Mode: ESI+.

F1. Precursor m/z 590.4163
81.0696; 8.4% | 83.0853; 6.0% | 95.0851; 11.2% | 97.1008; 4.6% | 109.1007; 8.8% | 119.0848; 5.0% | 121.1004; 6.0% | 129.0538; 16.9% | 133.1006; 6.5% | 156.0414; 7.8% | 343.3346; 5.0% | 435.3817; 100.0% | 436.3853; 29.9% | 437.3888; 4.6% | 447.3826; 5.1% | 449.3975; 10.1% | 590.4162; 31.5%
Composition C31H61NO7P+; not identified further. Eluted at 15.4 min.
Fragment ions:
  81.0696 = C6H9+
  83.0853 = C6H11+
  95.0851 = C7H11+
  97.1008 = C7H13+
  109.1007 = C8H13+
  119.0848 = C9H11+
  121.1004 = C9H13+
  129.0538 = C6H9O3+
  133.1006 = C10H13+
  156.0414 = C3H11NO4P+
  343.3346 = C25H43+
  435.3817 = C28H51O3+
  447.3826 = C29H51O3+
  449.3975 = C29H53O3+
  590.4162 = C31H61NO7P+ (precursor)

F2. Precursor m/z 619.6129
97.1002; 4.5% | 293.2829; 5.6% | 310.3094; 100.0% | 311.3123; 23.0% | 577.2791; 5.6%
Composition C40H79N2O2+; not identified further. Eluted at 15.5 min.
Fragment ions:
  97.1002 = C7H13+
  293.2829 = C20H37O+
  310.3094 = C20H40NO+

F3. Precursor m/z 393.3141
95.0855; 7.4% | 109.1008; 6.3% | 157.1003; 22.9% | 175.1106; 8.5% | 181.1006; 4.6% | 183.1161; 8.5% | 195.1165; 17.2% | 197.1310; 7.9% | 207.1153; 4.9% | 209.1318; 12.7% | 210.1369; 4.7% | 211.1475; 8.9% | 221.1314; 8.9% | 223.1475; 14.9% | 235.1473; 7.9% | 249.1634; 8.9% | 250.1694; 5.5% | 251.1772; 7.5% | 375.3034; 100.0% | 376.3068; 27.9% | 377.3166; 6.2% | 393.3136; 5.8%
Ion formula probably C28H41O+. Eluted at 15.1 min.
Fragment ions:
  95.0855 = C7H11+
  109.1008 = C8H13+
  157.1003 = C12H13+
  175.1106 = C12H15O+
  181.1006 = C14H13+
  183.1161 = C14H15+
  195.1165 = C15H15+
  197.1310 = C15H17+
  207.1153 = C16H15+
  209.1318 = C16H17+
  211.1475 = C16H19+
  221.1314 = C17H17+
  223.1475 = C17H19+
  235.1473 = C18H19+
  249.1634 = C19H21+
  375.3034 = C28H39+ (loss of H2O)
  393.3136 = C28H41O+ (precursor)

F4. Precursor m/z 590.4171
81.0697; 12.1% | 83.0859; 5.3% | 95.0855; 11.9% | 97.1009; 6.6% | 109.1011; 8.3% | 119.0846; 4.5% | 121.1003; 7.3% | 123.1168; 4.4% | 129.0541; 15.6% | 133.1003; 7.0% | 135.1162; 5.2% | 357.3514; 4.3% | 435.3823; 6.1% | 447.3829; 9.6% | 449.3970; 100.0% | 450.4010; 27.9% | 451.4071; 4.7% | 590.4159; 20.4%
Composition C31H61NO7P+; not identified further. Eluted at 14.8 min.
Fragment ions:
  81.0697 = C6H9+
  83.0859 = C6H11+
  95.0855 = C7H11+
  97.1009 = C7H13+
  109.1011 = C8H13+
  119.0846 = C9H11+
  121.1003 = C9H13+
  123.1168 = C9H15+
  129.0541 = C6H9O3+
  133.1003 = C10H13+
  135.1162 = C10H15+
  357.3514 = C26H45+
  435.3823 = C28H51O3+
  447.3829 = C29H51O3+
  449.3970 = C29H53O3+
  590.4159 = C31H61NO7P+ (precursor)

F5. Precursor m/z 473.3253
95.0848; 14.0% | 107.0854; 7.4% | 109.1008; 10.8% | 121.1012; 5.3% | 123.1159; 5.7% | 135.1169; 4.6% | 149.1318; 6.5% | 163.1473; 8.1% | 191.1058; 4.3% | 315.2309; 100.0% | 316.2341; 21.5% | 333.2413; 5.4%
Ion formula probably C29H45O5+. Eluted at 15.2 min.
Fragment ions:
  95.0848 = C7H11+
  107.0854 = C8H11+
  109.1008 = C8H13+
  121.1012 = C9H13+
  123.1159 = C9H15+
  135.1169 = C10H15+
  149.1318 = C11H17+
  163.1473 = C12H19+
  191.1058 = C12H15O2+
  315.2309 = C21H31O2+
  333.2413 = C21H33O3+

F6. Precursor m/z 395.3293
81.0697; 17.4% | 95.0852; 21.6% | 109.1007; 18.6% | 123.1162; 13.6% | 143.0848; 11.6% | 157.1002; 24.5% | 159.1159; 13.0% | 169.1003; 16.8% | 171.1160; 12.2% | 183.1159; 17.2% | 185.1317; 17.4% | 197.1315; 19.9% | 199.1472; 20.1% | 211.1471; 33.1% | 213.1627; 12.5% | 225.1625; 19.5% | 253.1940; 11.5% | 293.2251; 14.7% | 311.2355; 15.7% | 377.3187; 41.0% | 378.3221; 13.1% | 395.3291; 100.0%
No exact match. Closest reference: Ergosterol, CC(C)C(C)C=CC(C)C1CCC2C3=CC=C4CC(O)CCC4(C)C3CCC21C ([M+H]+ 397.3465), shifted by -2.0157 (-H2). So [M+H]+ of C28H42O. Likely change: two fewer hydrogens (one more ring or double bond). The scaffold is a hypothesis. Eluted at 15.5 min.
Fragment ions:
  81.0697 = C6H9+
  95.0852 = C7H11+
  109.1007 = C8H13+
  123.1162 = C9H15+
  143.0848 = C11H11+
  157.1002 = C12H13+
  159.1159 = C12H15+
  169.1003 = C13H13+
  171.1160 = C13H15+
  183.1159 = C14H15+
  185.1317 = C14H17+
  197.1315 = C15H17+
  199.1472 = C15H19+
  211.1471 = C16H19+
  213.1627 = C16H21+
  225.1625 = C17H21+
  253.1940 = C19H25+
  293.2251 = C22H29+
  311.2355 = C22H31O+ (loss of C6H12)
  377.3187 = C28H41+ (loss of H2O)
  395.3291 = C28H43O+ (precursor)

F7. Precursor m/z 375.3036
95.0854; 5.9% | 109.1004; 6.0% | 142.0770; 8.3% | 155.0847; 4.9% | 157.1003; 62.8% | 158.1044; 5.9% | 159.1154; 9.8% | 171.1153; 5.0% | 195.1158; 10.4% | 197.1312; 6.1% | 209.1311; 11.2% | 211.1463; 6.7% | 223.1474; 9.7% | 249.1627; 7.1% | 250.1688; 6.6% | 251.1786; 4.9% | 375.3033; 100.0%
Composition C28H39+; not identified further. Eluted at 15.1 min.
Fragment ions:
  95.0854 = C7H11+
  109.1004 = C8H13+
  142.0770 = C11H10+•
  155.0847 = C12H11+
  157.1003 = C12H13+
  159.1154 = C12H15+
  195.1158 = C15H15+
  197.1312 = C15H17+
  209.1311 = C16H17+
  211.1463 = C16H19+
  223.1474 = C17H19+
  249.1627 = C19H21+
  251.1786 = C19H23+
  375.3033 = C28H39+ (precursor)

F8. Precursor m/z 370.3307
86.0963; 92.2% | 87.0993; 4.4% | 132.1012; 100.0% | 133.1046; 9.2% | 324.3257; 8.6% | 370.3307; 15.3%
Ion C22H44NO3+, likely [M+H]+ of C22H43NO3; structure open. Eluted at 15.0 min.
Possible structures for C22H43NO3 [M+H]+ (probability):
  30% Leu-C16:0, CCCCCCCCCCCCCCCC(=O)NC(CC(C)C)C(=O)O
  9% N-Palmitoyl isoleucine, CCCCCCCCCCCCCCCC(=O)NC(C(=O)O)C(C)CC
  61% none of these
Fragment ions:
  86.0963 = C5H12N+
  132.1012 = C6H14NO2+
  324.3257 = C21H42NO+ (loss of CH2O2)
  370.3307 = C22H44NO3+ (precursor)

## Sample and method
Organism or sample type: Lamellodysidea (sponge)
Method: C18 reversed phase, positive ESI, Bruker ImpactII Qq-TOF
Extract: dichloromethane-methanol (1:1)
Material: frozen sponge tissue
Setting: Solomon Islands
Data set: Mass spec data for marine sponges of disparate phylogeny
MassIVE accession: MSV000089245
